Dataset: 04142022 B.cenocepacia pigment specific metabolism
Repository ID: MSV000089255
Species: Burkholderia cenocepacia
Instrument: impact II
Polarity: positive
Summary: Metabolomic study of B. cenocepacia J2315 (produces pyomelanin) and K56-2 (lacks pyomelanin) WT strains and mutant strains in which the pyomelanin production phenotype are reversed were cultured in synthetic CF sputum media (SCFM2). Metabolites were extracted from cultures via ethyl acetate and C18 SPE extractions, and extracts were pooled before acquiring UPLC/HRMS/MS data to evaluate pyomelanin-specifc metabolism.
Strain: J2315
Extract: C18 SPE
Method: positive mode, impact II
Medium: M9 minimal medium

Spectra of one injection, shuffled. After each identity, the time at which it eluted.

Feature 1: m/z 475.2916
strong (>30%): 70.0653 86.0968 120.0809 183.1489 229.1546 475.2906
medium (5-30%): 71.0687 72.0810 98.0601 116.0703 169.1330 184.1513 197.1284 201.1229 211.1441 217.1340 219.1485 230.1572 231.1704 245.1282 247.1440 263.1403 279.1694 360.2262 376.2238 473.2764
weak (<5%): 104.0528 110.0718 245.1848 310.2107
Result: Ion C25H39N4O5+, likely [M+H]+ of C25H38N4O5; structure open. Likely class: Polypeptides. (p = 1.00). Retention time: 5.5 min.
Peak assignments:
  70.0653: C4H8N+
  72.0810: C4H10N+
  86.0968: C5H12N+
  98.0601: C5H8NO+
  116.0703: C5H10NO2+
  120.0809: C8H10N+
  169.1330: C9H17N2O+
  183.1489: C10H19N2O+
  197.1284: C10H17N2O2+
  201.1229: C9H17N2O3+
  211.1441: C11H19N2O2+
  217.1340: C13H17N2O+
  219.1485: C13H19N2O+
  229.1546: C11H21N2O3+
  231.1704: C11H23N2O3+
  245.1282: C14H17N2O2+
  247.1440: C14H19N2O2+
  263.1403: C14H19N2O3+
  279.1694: C15H23N2O3+ (C10H16N2O2 lost)
  376.2238: C20H30N3O4+ (C5H9NO lost)
  475.2906: C25H39N4O5+ (precursor)
Ranked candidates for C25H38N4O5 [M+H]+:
  CCC(C)C(NC(=O)C1CCCN1C(=O)C(Cc1ccccc1)NC(=O)C(N)C(C)C)C(=O)O (in silico) (13%)
  CC(C)CC(NC(=O)C1CCCN1C(=O)C(Cc1ccccc1)NC(=O)C(N)C(C)C)C(=O)O (in silico) (5%)
  none of these (82%)

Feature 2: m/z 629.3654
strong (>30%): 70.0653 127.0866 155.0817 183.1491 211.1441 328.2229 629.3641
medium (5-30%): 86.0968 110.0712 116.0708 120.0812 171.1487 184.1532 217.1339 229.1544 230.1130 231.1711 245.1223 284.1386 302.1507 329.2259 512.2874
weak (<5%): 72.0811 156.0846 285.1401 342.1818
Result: Ion C32H49N6O7+, likely [M+H]+ of C32H48N6O7; structure open. Likely class: Polypeptides. (p = 0.99). Retention time: 6.1 min.
Peak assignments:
  70.0653: C4H8N+
  72.0811: C4H10N+
  86.0968: C5H12N+
  110.0712: C5H8N3+
  116.0708: C5H10NO2+
  120.0812: C8H10N+
  127.0866: C6H11N2O+
  155.0817: C7H11N2O2+
  171.1487: C9H19N2O+
  183.1491: C10H19N2O+
  211.1441: C11H19N2O2+
  217.1339: C13H17N2O+
  229.1544: C11H21N2O3+
  230.1130: C9H16N3O4+
  231.1711: C11H23N2O3+
  284.1386: C16H18N3O2+
  302.1507: C16H20N3O3+
  328.2229: C16H30N3O4+
  342.1818: C19H24N3O3+
  512.2874: C27H38N5O5+ (C5H11NO2 lost)
  629.3641: C32H49N6O7+ (precursor)
Ranked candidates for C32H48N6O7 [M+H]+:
  CCC(C)C(NC(=O)C1CCCN1C(=O)C(Cc1ccccc1)NC(=O)C1CCCN1C(=O)CN)C(=O)NC(C(=O)O)C(C)C (44%)
  CC(C)CC(NC(=O)C1CCCN1C(=O)C(Cc1ccccc1)NC(=O)C1CCCN1C(=O)CN)C(=O)NC(C(=O)O)C(C)C (in silico) (7%)
  none of these (49%)

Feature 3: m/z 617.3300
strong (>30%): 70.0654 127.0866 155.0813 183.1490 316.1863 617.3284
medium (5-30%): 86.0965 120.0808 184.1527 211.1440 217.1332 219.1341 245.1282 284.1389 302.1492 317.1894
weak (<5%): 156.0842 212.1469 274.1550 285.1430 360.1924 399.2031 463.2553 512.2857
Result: Ion C30H45N6O8+, likely [M+H]+ of C30H44N6O8; structure open. (p = 0.99). Retention time: 5.1 min.
Peak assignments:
  70.0654: C4H8N+
  86.0965: C5H12N+
  120.0808: C8H10N+
  127.0866: C6H11N2O+
  155.0813: C7H11N2O2+
  183.1490: C10H19N2O+
  211.1440: C11H19N2O2+
  217.1332: C13H17N2O+
  219.1341: C9H19N2O4+
  245.1282: C14H17N2O2+
  284.1389: C16H18N3O2+
  302.1492: C16H20N3O3+
  316.1863: C14H26N3O5+
  512.2857: C27H38N5O5+ (C3H7NO3 lost)
  617.3284: C30H45N6O8+ (precursor)
Ranked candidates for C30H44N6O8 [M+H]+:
  CC(C)CC(NC(=O)C1CCCN1C(=O)C(Cc1ccccc1)NC(=O)C1CCCN1C(=O)CN)C(=O)NC(CO)C(=O)O (in silico) (8%)
  CCC(C)C(NC(=O)C1CCCN1C(=O)C(Cc1ccccc1)NC(=O)C1CCCN1C(=O)CN)C(=O)NC(CO)C(=O)O (in silico) (8%)
  none of these (84%)

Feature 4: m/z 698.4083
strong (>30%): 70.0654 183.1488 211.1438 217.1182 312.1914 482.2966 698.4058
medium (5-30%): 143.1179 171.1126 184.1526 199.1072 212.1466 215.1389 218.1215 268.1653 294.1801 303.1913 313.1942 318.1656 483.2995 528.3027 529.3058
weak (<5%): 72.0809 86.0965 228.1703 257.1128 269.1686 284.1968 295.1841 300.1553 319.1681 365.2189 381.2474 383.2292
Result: Ion C32H56N7O10+, likely [M+H]+ of C32H55N7O10; structure open. Likely class: Polypeptides. (p = 0.97). Retention time: 3.9 min.
Peak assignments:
  70.0654: C4H8N+
  86.0965: C5H12N+
  143.1179: C7H15N2O+
  171.1126: C8H15N2O2+
  183.1488: C10H19N2O+
  199.1072: C9H15N2O3+
  211.1438: C11H19N2O2+
  215.1389: C10H19N2O3+
  217.1182: C9H17N2O4+
  268.1653: C13H22N3O3+
  300.1553: C13H22N3O5+
  303.1913: C14H27N2O5+
  312.1914: C15H26N3O4+
  318.1656: C13H24N3O6+
  528.3027: C24H42N5O8+ (C8H14N2O2 lost)
  698.4058: C32H56N7O10+ (precursor)

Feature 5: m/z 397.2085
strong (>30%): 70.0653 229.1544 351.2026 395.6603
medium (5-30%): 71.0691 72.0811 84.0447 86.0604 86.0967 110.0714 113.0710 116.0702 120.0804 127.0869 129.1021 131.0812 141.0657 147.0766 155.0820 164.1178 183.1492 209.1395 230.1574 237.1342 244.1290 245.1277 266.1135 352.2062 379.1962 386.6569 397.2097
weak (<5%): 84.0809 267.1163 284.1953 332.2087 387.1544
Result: Ion C18H29N4O6+, likely [M+H]+ of C18H28N4O6; structure open. Likely class: Polypeptides. (p = 0.96). Retention time: 4.0 min.
Peak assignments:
  70.0653: C4H8N+
  72.0811: C4H10N+
  84.0447: C4H6NO+
  84.0809: C5H10N+
  86.0604: C4H8NO+
  86.0967: C5H12N+
  110.0714: C5H8N3+
  113.0710: C5H9N2O+
  116.0702: C5H10NO2+
  120.0804: C8H10N+
  127.0869: C6H11N2O+
  129.1021: C6H13N2O+
  131.0812: C5H11N2O2+
  141.0657: C6H9N2O2+
  147.0766: C5H11N2O3+
  155.0820: C7H11N2O2+
  164.1178: C9H14N3+
  183.1492: C10H19N2O+
  209.1395: C10H17N4O+ (C8H12O5 lost)
  229.1544: C11H21N2O3+ (C7H8N2O3 lost)
  244.1290: C10H18N3O4+ (C8H11NO2 lost)
  245.1277: C14H17N2O2+ (C4H12N2O4 lost)
  266.1135: C12H16N3O4+ (C6H13NO2 lost)
  351.2026: C17H27N4O4+ (CH2O2 lost)
  379.1962: C18H27N4O5+ (H2O lost)
  397.2097: C18H29N4O6+ (precursor)
Ranked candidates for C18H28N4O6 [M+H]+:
  CCC(C)C(NC(=O)C1CCCN1C(=O)CNC(=O)C1CCC(=O)N1)C(=O)O (in silico) (15%)
  CC(C)CC(NC(=O)C1CCCN1C(=O)CNC(=O)C1CCC(=O)N1)C(=O)O (in silico) (3%)
  none of these (82%)

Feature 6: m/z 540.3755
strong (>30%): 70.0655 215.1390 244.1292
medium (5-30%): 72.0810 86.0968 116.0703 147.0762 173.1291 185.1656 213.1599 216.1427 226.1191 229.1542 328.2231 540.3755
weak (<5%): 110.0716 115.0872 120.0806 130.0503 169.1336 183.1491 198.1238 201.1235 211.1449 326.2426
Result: Ion C27H50N5O6+, likely [M+H]+ of C27H49N5O6; structure open. Likely class: Polypeptides. (p = 0.98). Retention time: 6.0 min.
Peak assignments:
  70.0655: C4H8N+
  72.0810: C4H10N+
  86.0968: C5H12N+
  110.0716: C5H8N3+
  116.0703: C5H10NO2+
  130.0503: C5H8NO3+
  147.0762: C5H11N2O3+
  173.1291: C8H17N2O2+
  183.1491: C10H19N2O+
  185.1656: C10H21N2O+
  211.1449: C11H19N2O2+
  213.1599: C11H21N2O2+
  215.1390: C10H19N2O3+
  226.1191: C10H16N3O3+
  229.1542: C11H21N2O3+
  244.1292: C10H18N3O4+
  326.2426: C17H32N3O3+
  328.2231: C16H30N3O4+
  540.3755: C27H50N5O6+ (precursor)

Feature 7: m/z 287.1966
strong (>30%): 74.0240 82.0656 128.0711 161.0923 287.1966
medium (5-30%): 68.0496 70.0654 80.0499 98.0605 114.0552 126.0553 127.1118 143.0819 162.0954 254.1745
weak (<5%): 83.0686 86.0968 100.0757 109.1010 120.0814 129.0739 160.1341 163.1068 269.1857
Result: Ion formula probably C14H27N2O4+. Likely class: Carboxylic acids and derivatives. (p = 0.81). Retention time: 6.1 min.
Peak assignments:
  68.0496: C4H6N+
  70.0654: C4H8N+
  74.0240: C2H4NO2+
  80.0499: C5H6N+
  82.0656: C5H8N+
  98.0605: C5H8NO+ (C9H19NO3 lost)
  114.0552: C5H8NO2+ (C9H19NO2 lost)
  120.0814: C8H10N+ (C6H17NO4 lost)
  126.0553: C6H8NO2+ (C8H19NO2 lost)
  127.1118: C8H15O+ (C6H12N2O3 lost)
  128.0711: C6H10NO2+ (C8H17NO2 lost)
  143.0819: C6H11N2O2+ (C8H16O2 lost)
  160.1341: C8H18NO2+ (C6H9NO2 lost)
  161.0923: C6H13N2O3+ (C8H14O lost)
  287.1966: C14H27N2O4+ (precursor)

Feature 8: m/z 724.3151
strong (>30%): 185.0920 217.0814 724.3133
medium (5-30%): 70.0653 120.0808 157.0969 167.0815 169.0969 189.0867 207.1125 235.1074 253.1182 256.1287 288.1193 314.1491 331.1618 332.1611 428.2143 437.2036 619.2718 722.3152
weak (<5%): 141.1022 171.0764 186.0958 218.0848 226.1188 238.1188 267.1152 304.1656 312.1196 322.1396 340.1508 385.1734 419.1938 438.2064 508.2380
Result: Ion C31H46N7O13+, likely [M+H]+ of C31H45N7O13; structure open. Likely class: Polypeptides. (p = 0.91). Retention time: 3.6 min.
Peak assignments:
  70.0653: C4H8N+
  120.0808: C8H10N+
  141.1022: C7H13N2O+
  157.0969: C7H13N2O2+
  167.0815: C8H11N2O2+
  169.0969: C8H13N2O2+
  171.0764: C7H11N2O3+
  185.0920: C8H13N2O3+
  189.0867: C7H13N2O4+
  207.1125: C11H15N2O2+
  217.0814: C8H13N2O5+
  226.1188: C10H16N3O3+
  235.1074: C12H15N2O3+
  238.1188: C11H16N3O3+
  253.1182: C12H17N2O4+
  256.1287: C11H18N3O4+
  304.1656: C16H22N3O3+
  314.1491: C17H20N3O3+
  331.1618: C13H23N4O6+
  619.2718: C28H39N6O10+ (C3H7NO3 lost)
  724.3133: C31H46N7O13+ (precursor)
Ranked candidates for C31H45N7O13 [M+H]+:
  CC(NC(=O)C(CC(=O)O)NC(=O)C(N)C(C)O)C(=O)N1CCCC1C(=O)NC(CO)C(=O)NC(Cc1ccccc1)C(=O)NC(CO)C(=O)O (in silico) (20%)
  none of these (80%)

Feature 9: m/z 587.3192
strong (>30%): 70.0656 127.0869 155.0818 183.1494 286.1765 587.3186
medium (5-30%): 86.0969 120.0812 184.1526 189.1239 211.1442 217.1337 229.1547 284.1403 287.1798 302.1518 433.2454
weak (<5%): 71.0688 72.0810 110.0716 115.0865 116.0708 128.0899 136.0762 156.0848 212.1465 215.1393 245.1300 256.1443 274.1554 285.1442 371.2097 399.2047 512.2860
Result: Ion C29H43N6O7+, likely [M+H]+ of C29H42N6O7; structure open. Likely class: Polypeptides. (p = 0.98). Retention time: 5.3 min.
Peak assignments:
  70.0656: C4H8N+
  86.0969: C5H12N+
  116.0708: C5H10NO2+
  120.0812: C8H10N+
  127.0869: C6H11N2O+
  155.0818: C7H11N2O2+
  183.1494: C10H19N2O+
  189.1239: C8H17N2O3+
  211.1442: C11H19N2O2+
  215.1393: C10H19N2O3+
  217.1337: C13H17N2O+
  229.1547: C11H21N2O3+
  256.1443: C15H18N3O+
  284.1403: C16H18N3O2+
  286.1765: C13H24N3O4+
  433.2454: C22H33N4O5+ (C7H10N2O2 lost)
  512.2860: C27H38N5O5+ (C2H5NO2 lost)
  587.3186: C29H43N6O7+ (precursor)
Ranked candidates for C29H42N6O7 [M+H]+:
  CC(C)CC(NC(=O)C1CCCN1C(=O)C(Cc1ccccc1)NC(=O)C1CCCN1C(=O)CN)C(=O)NCC(=O)O (in silico) (18%)
  none of these (82%)

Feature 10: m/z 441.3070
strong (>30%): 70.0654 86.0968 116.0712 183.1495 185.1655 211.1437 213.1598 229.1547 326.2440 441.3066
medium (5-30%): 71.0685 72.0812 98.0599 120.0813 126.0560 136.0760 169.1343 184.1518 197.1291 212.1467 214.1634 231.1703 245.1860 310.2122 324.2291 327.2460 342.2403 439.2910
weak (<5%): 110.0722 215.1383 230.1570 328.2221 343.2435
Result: Ion C22H41N4O5+, likely [M+H]+ of C22H40N4O5; structure open. (p = 0.99). Retention time: 5.2 min.
Peak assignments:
  70.0654: C4H8N+
  72.0812: C4H10N+
  86.0968: C5H12N+
  98.0599: C5H8NO+
  116.0712: C5H10NO2+
  120.0813: C8H10N+
  126.0560: C6H8NO2+
  136.0760: C8H10NO+
  169.1343: C9H17N2O+
  183.1495: C10H19N2O+
  185.1655: C10H21N2O+
  197.1291: C10H17N2O2+
  211.1437: C11H19N2O2+
  213.1598: C11H21N2O2+
  215.1383: C10H19N2O3+
  229.1547: C11H21N2O3+
  231.1703: C11H23N2O3+
  245.1860: C12H25N2O3+ (C10H16N2O2 lost)
  310.2122: C16H28N3O3+ (C6H13NO2 lost)
  324.2291: C17H30N3O3+ (C5H11NO2 lost)
  326.2440: C17H32N3O3+ (C5H9NO2 lost)
  328.2221: C16H30N3O4+ (C6H11NO lost)
  441.3066: C22H41N4O5+ (precursor)

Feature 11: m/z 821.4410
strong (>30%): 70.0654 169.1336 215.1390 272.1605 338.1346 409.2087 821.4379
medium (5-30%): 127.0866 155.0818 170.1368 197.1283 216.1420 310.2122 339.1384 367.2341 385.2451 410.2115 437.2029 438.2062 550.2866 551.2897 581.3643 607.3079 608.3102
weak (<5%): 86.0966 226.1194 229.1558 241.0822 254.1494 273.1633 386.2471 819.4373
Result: Ion C38H61N8O12+, likely [M+H]+ of C38H60N8O12; structure open. (p = 0.91). Retention time: 5.8 min.
Peak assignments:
  70.0654: C4H8N+
  86.0966: C5H12N+
  127.0866: C6H11N2O+
  155.0818: C7H11N2O2+
  169.1336: C9H17N2O+
  197.1283: C10H17N2O2+
  215.1390: C10H19N2O3+
  229.1558: C11H21N2O3+
  272.1605: C12H22N3O4+
  310.2122: C16H28N3O3+
  607.3079: C28H43N6O9+
  821.4379: C38H61N8O12+ (precursor)
Ranked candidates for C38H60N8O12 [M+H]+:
  CC(C)CC(NC(=O)C(NC(=O)C1CCCN1C(=O)C(CCC(=O)O)NC(=O)C1CCC(=O)N1)C(C)C)C(=O)NCC(=O)N1CCCC1C(=O)NC(C(=O)O)C(C)C (in silico) (20%)
  none of these (80%)

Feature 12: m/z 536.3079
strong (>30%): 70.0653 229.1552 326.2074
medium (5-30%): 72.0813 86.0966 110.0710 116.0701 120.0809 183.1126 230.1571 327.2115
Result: Ion C26H42N5O7+, likely [M+H]+ of C26H41N5O7; structure open. Likely class: Polypeptides. (p = 0.98). Retention time: 6.3 min.
Peak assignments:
  70.0653: C4H8N+
  72.0813: C4H10N+
  86.0966: C5H12N+
  110.0710: C5H8N3+
  116.0701: C5H10NO2+
  120.0809: C8H10N+
  183.1126: C9H15N2O2+
  229.1552: C11H21N2O3+
  326.2074: C16H28N3O4+
Ranked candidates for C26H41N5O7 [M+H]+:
  CC(C)CC(NC(=O)C1CCCN1C(=O)C1CCCN1C(=O)C(NC(=O)C1CCC(=O)N1)C(C)C)C(=O)O (in silico) (8%)
  CCC(C)C(NC(=O)C1CCCN1C(=O)C1CCCN1C(=O)C(NC(=O)C1CCC(=O)N1)C(C)C)C(=O)O (in silico) (5%)
  none of these (87%)

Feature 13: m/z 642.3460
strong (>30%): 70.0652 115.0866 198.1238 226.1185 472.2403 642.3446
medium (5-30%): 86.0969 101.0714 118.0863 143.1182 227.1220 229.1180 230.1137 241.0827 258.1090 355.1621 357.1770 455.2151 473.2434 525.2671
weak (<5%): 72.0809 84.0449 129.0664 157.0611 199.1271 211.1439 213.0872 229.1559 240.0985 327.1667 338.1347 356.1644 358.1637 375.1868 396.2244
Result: Ion C28H48N7O10+, likely [M+H]+ of C28H47N7O10; structure open. (p = 0.97). Retention time: 4.1 min.
Peak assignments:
  70.0652: C4H8N+
  86.0969: C5H12N+
  101.0714: C4H9N2O+
  115.0866: C5H11N2O+
  118.0863: C5H12NO2+
  143.1182: C7H15N2O+
  198.1238: C9H16N3O2+
  213.0872: C9H13N2O4+
  226.1185: C10H16N3O3+
  229.1180: C10H17N2O4+
  230.1137: C9H16N3O4+
  355.1621: C15H23N4O6+
  375.1868: C15H27N4O7+
  472.2403: C20H34N5O8+ (C8H14N2O2 lost)
  642.3446: C28H48N7O10+ (precursor)

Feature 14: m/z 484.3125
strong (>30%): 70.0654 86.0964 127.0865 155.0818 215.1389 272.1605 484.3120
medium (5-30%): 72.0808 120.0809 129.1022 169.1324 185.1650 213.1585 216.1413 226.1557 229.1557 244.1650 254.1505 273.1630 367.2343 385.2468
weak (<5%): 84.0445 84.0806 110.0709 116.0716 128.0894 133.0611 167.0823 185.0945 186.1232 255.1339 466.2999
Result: Ion C23H42N5O6+, likely [M+H]+ of C23H41N5O6; structure open. (p = 0.99). Retention time: 4.1 min.
Peak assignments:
  70.0654: C4H8N+
  72.0808: C4H10N+
  86.0964: C5H12N+
  120.0809: C8H10N+
  127.0865: C6H11N2O+
  129.1022: C6H13N2O+
  133.0611: C4H9N2O3+
  155.0818: C7H11N2O2+
  167.0823: C8H11N2O2+
  185.1650: C10H21N2O+
  215.1389: C10H19N2O3+
  226.1557: C11H20N3O2+
  229.1557: C11H21N2O3+
  244.1650: C11H22N3O3+
  254.1505: C12H20N3O3+
  255.1339: C12H19N2O4+
  272.1605: C12H22N3O4+
  367.2343: C18H31N4O4+ (C5H11NO2 lost)
  484.3120: C23H42N5O6+ (precursor)
Ranked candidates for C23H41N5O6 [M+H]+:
  CC(C)CC(NC(=O)C(N)C(C)C)C(=O)NCC(=O)N1CCCC1C(=O)NC(C(=O)O)C(C)C (47%)
  CCC(C)C(NC(=O)C(N)C(C)C)C(=O)NCC(=O)N1CCCC1C(=O)NC(C(=O)O)C(C)C (in silico) (4%)
  CCC(C)C(N)C(=O)NC(C(=O)NCC(=O)N1CCCC1C(=O)NC(C(=O)O)C(C)C)C(C)C (in silico) (4%)
  none of these (45%)

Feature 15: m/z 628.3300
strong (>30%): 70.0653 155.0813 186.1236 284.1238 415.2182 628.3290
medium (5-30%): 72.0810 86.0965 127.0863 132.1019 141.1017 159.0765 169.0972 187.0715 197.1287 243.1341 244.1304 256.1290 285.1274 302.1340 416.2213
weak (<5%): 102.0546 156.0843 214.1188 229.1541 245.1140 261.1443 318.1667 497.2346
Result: Ion C27H46N7O10+, likely [M+H]+ of C27H45N7O10; structure open. Likely class: Carboxylic acids and derivatives. (p = 0.91). Retention time: 3.9 min.
Peak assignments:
  70.0653: C4H8N+
  72.0810: C4H10N+
  86.0965: C5H12N+
  102.0546: C4H8NO2+
  127.0863: C6H11N2O+
  132.1019: C6H14NO2+
  141.1017: C7H13N2O+
  155.0813: C7H11N2O2+
  159.0765: C6H11N2O3+
  169.0972: C8H13N2O2+
  186.1236: C8H16N3O2+
  187.0715: C7H11N2O4+
  197.1287: C10H17N2O2+
  214.1188: C9H16N3O3+
  256.1290: C11H18N3O4+
  284.1238: C12H18N3O5+
  302.1340: C12H20N3O6+
  415.2182: C18H31N4O7+
  628.3290: C27H46N7O10+ (precursor)

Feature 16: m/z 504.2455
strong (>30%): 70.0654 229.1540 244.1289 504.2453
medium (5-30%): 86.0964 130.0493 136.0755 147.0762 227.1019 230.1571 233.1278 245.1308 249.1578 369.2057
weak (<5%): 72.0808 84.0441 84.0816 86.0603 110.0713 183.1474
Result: Ion C24H34N5O7+, likely [M+H]+ of C24H33N5O7; structure open. Likely class: Polypeptides. (p = 0.93). Retention time: 3.6 min.
Peak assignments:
  70.0654: C4H8N+
  72.0808: C4H10N+
  84.0441: C4H6NO+
  84.0816: C5H10N+
  86.0603: C4H8NO+
  86.0964: C5H12N+
  130.0493: C5H8NO3+
  136.0755: C8H10NO+
  147.0762: C5H11N2O3+
  227.1019: C10H15N2O4+
  229.1540: C11H21N2O3+
  233.1278: C13H17N2O2+
  244.1289: C10H18N3O4+
  504.2453: C24H34N5O7+ (precursor)
Ranked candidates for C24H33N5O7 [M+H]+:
  NC(=O)CCC(NC(=O)C1CCCN1C(=O)C(Cc1ccc(O)cc1)NC(=O)C1CCCN1)C(=O)O (in silico) (16%)
  NC(=O)CCC(NC(=O)C1CCCN1C(=O)C1CCCN1C(=O)C(N)Cc1ccc(O)cc1)C(=O)O (in silico) (4%)
  none of these (80%)

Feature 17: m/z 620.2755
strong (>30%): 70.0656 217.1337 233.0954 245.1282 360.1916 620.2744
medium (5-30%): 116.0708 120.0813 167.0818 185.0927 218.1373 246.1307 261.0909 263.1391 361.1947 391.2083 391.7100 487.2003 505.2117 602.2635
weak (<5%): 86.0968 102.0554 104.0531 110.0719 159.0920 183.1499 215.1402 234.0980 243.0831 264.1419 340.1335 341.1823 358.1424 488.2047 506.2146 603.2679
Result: Ion C29H42N5O8S+, likely [M+H]+ of C29H41N5O8S; structure open. Likely class: Polypeptides. (p = 0.99). Retention time: 5.3 min.
Peak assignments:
  70.0656: C4H8N+
  102.0554: C4H8NO2+
  104.0531: C4H10NS+
  110.0719: C5H8N3+
  116.0708: C5H10NO2+
  120.0813: C8H10N+
  167.0818: C8H11N2O2+
  183.1499: C10H19N2O+
  185.0927: C8H13N2O3+
  217.1337: C13H17N2O+
  245.1282: C14H17N2O2+
  263.1391: C14H19N2O3+
  358.1424: C15H24N3O5S+
  487.2003: C24H31N4O5S+ (C5H11NO3 lost)
  505.2117: C24H33N4O6S+ (C5H9NO2 lost)
  602.2635: C29H40N5O7S+ (H2O lost)
  620.2744: C29H42N5O8S+ (precursor)
Ranked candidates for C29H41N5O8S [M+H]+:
  CSCCC(NC(=O)C(N)CCC(=O)O)C(=O)N1CCCC1C(=O)NC(Cc1ccccc1)C(=O)N1CCCC1C(=O)O (in silico) (22%)
  none of these (78%)

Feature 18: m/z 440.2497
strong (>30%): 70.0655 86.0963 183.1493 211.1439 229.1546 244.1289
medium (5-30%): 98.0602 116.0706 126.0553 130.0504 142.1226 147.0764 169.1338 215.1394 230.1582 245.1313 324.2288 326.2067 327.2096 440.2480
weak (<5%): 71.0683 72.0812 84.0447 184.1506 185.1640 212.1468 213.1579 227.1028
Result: Ion C20H34N5O6+, likely [M+H]+ of C20H33N5O6; structure open. Likely class: Polypeptides. (p = 0.98). Retention time: 4.2 min.
Peak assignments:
  70.0655: C4H8N+
  86.0963: C5H12N+
  98.0602: C5H8NO+
  116.0706: C5H10NO2+
  126.0553: C6H8NO2+
  130.0504: C5H8NO3+
  142.1226: C8H16NO+
  147.0764: C5H11N2O3+
  169.1338: C9H17N2O+
  183.1493: C10H19N2O+
  211.1439: C11H19N2O2+
  215.1394: C10H19N2O3+
  227.1028: C10H15N2O4+
  229.1546: C11H21N2O3+
  244.1289: C10H18N3O4+ (C10H16N2O2 lost)
  324.2288: C17H30N3O3+ (C3H4N2O3 lost)
  326.2067: C16H28N3O4+ (C4H6N2O2 lost)
  440.2480: C20H34N5O6+ (precursor)
Ranked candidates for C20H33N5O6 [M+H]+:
  CC(C)C(NC(=O)C1CCCN1)C(=O)N1CCCC1C(=O)NC(CCC(N)=O)C(=O)O (in silico) (7%)
  CC(C)C(N)C(=O)N1CCCC1C(=O)N1CCCC1C(=O)NC(CCC(N)=O)C(=O)O (in silico) (3%)
  none of these (90%)
